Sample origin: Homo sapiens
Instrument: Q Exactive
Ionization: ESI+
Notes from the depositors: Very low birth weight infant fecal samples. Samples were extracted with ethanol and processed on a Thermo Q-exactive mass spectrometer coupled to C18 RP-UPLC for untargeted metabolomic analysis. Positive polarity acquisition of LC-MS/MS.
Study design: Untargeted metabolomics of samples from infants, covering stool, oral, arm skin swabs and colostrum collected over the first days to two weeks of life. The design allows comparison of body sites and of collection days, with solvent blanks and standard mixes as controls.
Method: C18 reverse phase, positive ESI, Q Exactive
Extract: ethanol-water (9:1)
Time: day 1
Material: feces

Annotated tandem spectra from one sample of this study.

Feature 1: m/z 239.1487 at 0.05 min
M [4-15%]: 73.029 [C3H5O2+ (C7H18O4 lost)]	90.063	105.034 [C7H5O+ (C3H18O5 lost)]	151.096 [C6H15O4+ (C4H8O2 lost)]	163.075	177.112 [C8H17O4+ (C2H6O2 lost)]	239.148 [C10H23O6+ precursor]
S [15-50%]: 133.086 [C6H13O3+ (C4H10O3 lost)]	195.123 [C8H19O5+ (C2H4O lost)]
VS [50-100%]: 89.060 [C4H9O2+ (C6H14O4 lost)]
-> The ion is C10H23O6+. Likely class: Organooxygen compounds. May be an in-source fragment.

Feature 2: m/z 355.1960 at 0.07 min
M [4-15%]: 177.112 [C8H17O4+ (C7H14O5 lost)]	283.175 [C12H27O7+ (C3H4O2 lost)]
VS [50-100%]: 73.029 [C3H5O2+]	89.060 [C4H9O2+]	133.086 [C6H13O3+]
-> Likely formula C15H30O9 ([M+H]+, ion C15H31O9+). Likely class: Carboxylic acids and derivatives.
Possible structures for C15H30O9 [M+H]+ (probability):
O=COCCOCCOCCOCCOCCOCCOCCO (in silico) 22%
none of these 78%

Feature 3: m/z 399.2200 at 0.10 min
M [4-15%]: 71.086 [C5H11+]	85.101 [C6H13+]	101.060 [C5H9O2+]	111.044 [C6H7O2+]	129.055 [C6H9O3+]	147.065 [C6H11O4+]	177.113 [C8H17O4+]
S [15-50%]: 133.086 [C6H13O3+]
VS [50-100%]: 73.029 [C3H5O2+]	89.060 [C4H9O2+]
-> Likely formula C17H34O10 ([M+H]+, ion C17H35O10+).
Possible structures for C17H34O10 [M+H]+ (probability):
O=COCCOCCOCCOCCOCCOCCOCCOCCO (in silico) 17%
O=C(O)CCOCCOCCOCCOCCOCCOCCOCCO 15%
none of these 68%

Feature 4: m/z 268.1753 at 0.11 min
M [4-15%]: 81.070 [C6H9+ (C5H17NO6 lost)]	93.070 [C7H9+ (C4H17NO6 lost)]	107.085 [C8H11+ (C3H15NO6 lost)]	136.062	177.112 [C8H17O4+ (C3H9NO2 lost)]	195.122 [C8H19O5+ (C3H7NO lost)]	239.149 [C10H23O6+ (CH3N lost)]
S [15-50%]: 133.086 [C6H13O3+ (C5H13NO3 lost)]
VS [50-100%]: 73.029 [C3H5O2+ (C8H21NO4 lost)]	89.060 [C4H9O2+ (C7H17NO4 lost)]
-> Likely formula C11H22O6 ([M+NH4]+, ion C11H26NO6+).
Possible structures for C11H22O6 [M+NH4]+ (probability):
CCOCCOCCOCCOCCOC=O (in silico) 10%
3-[2-[2-[2-(2-hydroxyethoxy)ethoxy]ethoxy]ethoxy]propanal, O=CCCOCCOCCOCCOCCO 9%
2-[2-[2-[2-(oxiran-2-ylmethoxy)ethoxy]ethoxy]ethoxy]ethanol, OCCOCCOCCOCCOCC1CO1 4%
none of these 77%

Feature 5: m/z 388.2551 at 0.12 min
W [0-4%]: 87.044	90.063
M [4-15%]: 163.075 [C10H11O2+]
S [15-50%]: 74.097	177.112 [C8H17O4+]	371.228 [C16H35O9+ (NH3 lost)]
VS [50-100%]: 89.060 [C4H9O2+]	133.086 [C6H13O3+]
-> The ion is C16H38NO9+. Likely class: Organooxygen compounds.

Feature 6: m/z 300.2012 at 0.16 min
W [0-4%]: 284.179
M [4-15%]: 87.044 [C4H7O2+]	177.112
S [15-50%]: 283.175 [C12H27O7+ (NH3 lost)]
VS [50-100%]: 89.060 [C4H9O2+]	133.086 [C6H13O3+ (C6H17NO4 lost)]
-> Best structure, with high confidence: Hexaethylene glycol, OCCOCCOCCOCCOCCOCCO (C12H26O7, [M+NH4]+). Likely class: Organooxygen compounds.
Possible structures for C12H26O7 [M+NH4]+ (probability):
Hexaethylene glycol, OCCOCCOCCOCCOCCOCCO 94%
none of these 6%

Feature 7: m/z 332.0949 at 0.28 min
M [4-15%]: 143.031 [C4H8NaO4+ (C7H11NO5 lost)]	176.032	211.058 [C8H12NaO5+ (C3H7NO4 lost)]	226.069 [C8H13NNaO5+ (C3H6O4 lost)]	252.084 [C10H15NNaO5+ (CH4O4 lost)]	315.087
S [15-50%]: 272.074 [C9H15NNaO7+ (C2H4O2 lost)]	296.073
VS [50-100%]: 314.084 [C11H17NNaO8+ (H2O lost)]	332.095 [C11H19NNaO9+ precursor]
-> Level 2: N-acetylneuraminate | C11H19NO9 | [M+Na]+ | C(O)C(O)C(O)C1OC(O)(C(=O)O)CC(O)C1NC(C)=O

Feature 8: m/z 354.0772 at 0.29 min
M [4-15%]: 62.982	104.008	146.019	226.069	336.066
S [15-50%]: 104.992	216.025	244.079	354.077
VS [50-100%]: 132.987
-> Unknown.

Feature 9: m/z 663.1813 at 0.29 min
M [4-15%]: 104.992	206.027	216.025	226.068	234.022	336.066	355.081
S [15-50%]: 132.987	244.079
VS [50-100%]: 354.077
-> Unassigned.

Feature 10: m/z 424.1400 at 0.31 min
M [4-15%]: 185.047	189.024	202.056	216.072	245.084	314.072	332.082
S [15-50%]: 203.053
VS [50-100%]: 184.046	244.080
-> No confident match or formula.

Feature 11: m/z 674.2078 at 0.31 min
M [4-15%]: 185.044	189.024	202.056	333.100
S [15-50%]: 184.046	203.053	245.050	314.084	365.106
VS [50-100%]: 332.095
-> Unassigned.

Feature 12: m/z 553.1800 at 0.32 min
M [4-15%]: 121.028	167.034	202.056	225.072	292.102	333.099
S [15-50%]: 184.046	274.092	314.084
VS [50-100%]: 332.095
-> Not annotated.

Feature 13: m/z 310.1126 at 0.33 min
S [15-50%]: 60.045 [C2H6NO+]	112.039 [C5H6NO2+ (C6H14O7 lost)]	151.039 [C8H7O3+ (C3H13NO6 lost)]	179.034 [C9H7O4+ (C2H13NO5 lost)]	196.060 [C9H10NO4+ (C2H10O5 lost)]	232.082 [C9H14NO6+ (C2H6O3 lost)]
VS [50-100%]: 121.028 [C7H5O2+ (C4H15NO7 lost)]	167.034 [C8H7O4+ (C3H13NO5 lost)]	197.044 [C9H9O5+ (C2H11NO4 lost)]	274.092 [C11H16NO7+ (2 H2O lost)]
-> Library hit: N-acetylneuraminate; C11H19NO9; [M+H]+; CC(=O)NC1C(O)CC(O)(C(=O)O)OC1C(O)C(O)CO. Ambiguous: Aceneuramic acid (CC(=O)NC(C(O)CC(=O)C(=O)O)C(O)C(O)C(O)CO) fits too. Class: Organic oxygen compounds / Organooxygen compounds.

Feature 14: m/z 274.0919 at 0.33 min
M [4-15%]: 85.029 [C4H5O2+ (C7H11NO5 lost)]
S [15-50%]: 60.045 [C2H6NO+]	150.055 [C8H8NO2+ (C3H8O5 lost)]	151.039 [C8H7O3+ (C3H9NO4 lost)]	179.034 [C9H7O4+ (C2H9NO3 lost)]	196.061 [C9H10NO4+ (C2H6O3 lost)]	197.045 [C9H9O5+ (C2H7NO2 lost)]	274.092 [C11H16NO7+ precursor]
VS [50-100%]: 121.028 [C7H5O2+ (C4H11NO5 lost)]	167.034 [C8H7O4+ (C3H9NO3 lost)]
-> The ion is C11H16NO7+. Likely class: Organooxygen compounds. May be an in-source fragment of 12.

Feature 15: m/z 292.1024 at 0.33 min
S [15-50%]: 60.045 [C2H6NO+]	112.039 [C5H6NO2+ (C6H12O6 lost)]	151.039 [C8H7O3+ (C3H11NO5 lost)]	179.034 [C9H7O4+ (C2H11NO4 lost)]	196.060 [C9H10NO4+ (C2H8O4 lost)]	197.045 [C9H9O5+ (C2H9NO3 lost)]	232.082 [C9H14NO6+ (C2H4O2 lost)]	274.092 [C11H16NO7+ (H2O lost)]
VS [50-100%]: 121.028 [C7H5O2+ (C4H13NO6 lost)]	167.034 [C8H7O4+ (C3H11NO4 lost)]
-> The ion is C11H18NO8+. Likely class: Organooxygen compounds.

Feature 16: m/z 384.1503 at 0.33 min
M [4-15%]: 98.060 [C5H8NO+]	139.058	144.066 [C6H10NO3+]	205.090	222.097 [C8H16NO6+ (C6H10O5 lost)]
S [15-50%]: 126.055 [C6H8NO2+]	168.066 [C8H10NO3+]	186.076 [C8H12NO4+ (C6H14O7 lost)]
VS [50-100%]: 138.055 [C7H8NO2+]	204.087 [C8H14NO5+ (C6H12O6 lost)]
-> Gal.beta.1-4GlcNAc, CC(=O)NC1C(O)OC(CO)C(OC2OC(CO)C(O)C(O)C2O)C1O or a close isomer (C14H25NO11, [M+H]+). Likely class: Organooxygen compounds.
Possible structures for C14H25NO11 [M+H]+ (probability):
Gal.beta.1-4GlcNAc, CC(=O)NC1C(O)OC(CO)C(OC2OC(CO)C(O)C(O)C2O)C1O 28%
Glycan Lacto-N-biose, CC(=O)NC1C(O)OC(CO)C(O)C1OC1OC(CO)C(O)C(O)C1O 14%
beta-Galp-(1->6)-GlcNAcp, CC(=O)NC1C(O)OC(COC2OC(CO)C(O)C(O)C2O)C(O)C1O 7%
beta-GalpNAc-(1->2)-Galp, CC(=O)NC1C(OC2C(O)OC(CO)C(O)C2O)OC(CO)C(O)C1O 3%
none of these 48%

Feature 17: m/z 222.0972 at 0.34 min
M [4-15%]: 98.060 [C5H8NO+ (C3H8O5 lost)]	139.058	149.012
S [15-50%]: 84.045 [C4H6NO+ (C4H10O5 lost)]	144.066 [C6H10NO3+ (C2H6O3 lost)]	168.066 [C8H10NO3+ (3 H2O lost)]	186.076 [C8H12NO4+ (2 H2O lost)]	204.087 [C8H14NO5+ (H2O lost)]
VS [50-100%]: 126.055 [C6H8NO2+ (C2H8O4 lost)]	138.055 [C7H8NO2+ (CH8O4 lost)]
-> N-acetylglucosamine, C8H15NO6, [M+H]+, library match (level 2). SMILES C(C)(=O)NC1C(O)OC(CO)C(O)C1O Alternative with the same formula: N-Acetyl-D-Mannosamine (CC(O)=NC(C=O)C(O)C(O)C(O)CO). Compound class: Organic oxygen compounds / Organooxygen compounds.

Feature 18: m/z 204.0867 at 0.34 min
M [4-15%]: 85.029 [C4H5O2+ (C4H9NO3 lost)]	96.044 [C5H6NO+ (C3H8O4 lost)]	98.060 [C5H8NO+ (C3H6O4 lost)]	168.066 [C8H10NO3+ (2 H2O lost)]	186.076 [C8H12NO4+ (H2O lost)]
S [15-50%]: 84.045 [C4H6NO+ (C4H8O4 lost)]	100.076 [C5H10NO+ (C3H4O4 lost)]	126.055 [C6H8NO2+ (C2H6O3 lost)]	144.066 [C6H10NO3+ (C2H4O2 lost)]
VS [50-100%]: 138.055 [C7H8NO2+ (CH6O3 lost)]
-> The ion is C8H14NO5+. Likely class: Organooxygen compounds. Co-elutes with 16, which gives this ion as a fragment: possibly formed in the source.

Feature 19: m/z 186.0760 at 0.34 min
S [15-50%]: 70.065 [C4H8N+ (C4H4O4 lost)]	84.045 [C4H6NO+ (C4H6O3 lost)]	96.044 [C5H6NO+ (C3H6O3 lost)]	98.060 [C5H8NO+ (C3H4O3 lost)]	116.071 [C5H10NO2+ (C3H2O2 lost)]	144.066 [C6H10NO3+ (C2H2O lost)]	168.066 [C8H10NO3+ (H2O lost)]	186.076 [C8H12NO4+ precursor]
VS [50-100%]: 126.055 [C6H8NO2+ (C2H4O2 lost)]	138.055 [C7H8NO2+ (CH4O2 lost)]
-> The ion is C8H12NO4+. Likely class: Organooxygen compounds. May be an in-source fragment.

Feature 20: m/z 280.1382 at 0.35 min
M [4-15%]: 130.086	198.112 [C10H16NO3+ (CH6O4 lost)]	234.134 [C10H20NO5+ (CH2O2 lost)]	263.131
S [15-50%]: 72.081 [C4H10N+]	118.086 [C5H12NO2+ (C6H10O5 lost)]	196.097 [C10H14NO3+ (CH8O4 lost)]
VS [50-100%]: 216.123 [C10H18NO4+ (CH2O2 + H2O lost)]	244.118 [C11H18NO5+ (2 H2O lost)]	262.128 [C11H20NO6+ (H2O lost)]
-> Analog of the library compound (CC(C)CC(NC(C=O)C(O)C(O)C(O)CO)C(=O)O); mass difference -14.0157, -CH2. So [M+H]+ of C11H21NO7. The scaffold is a hypothesis.
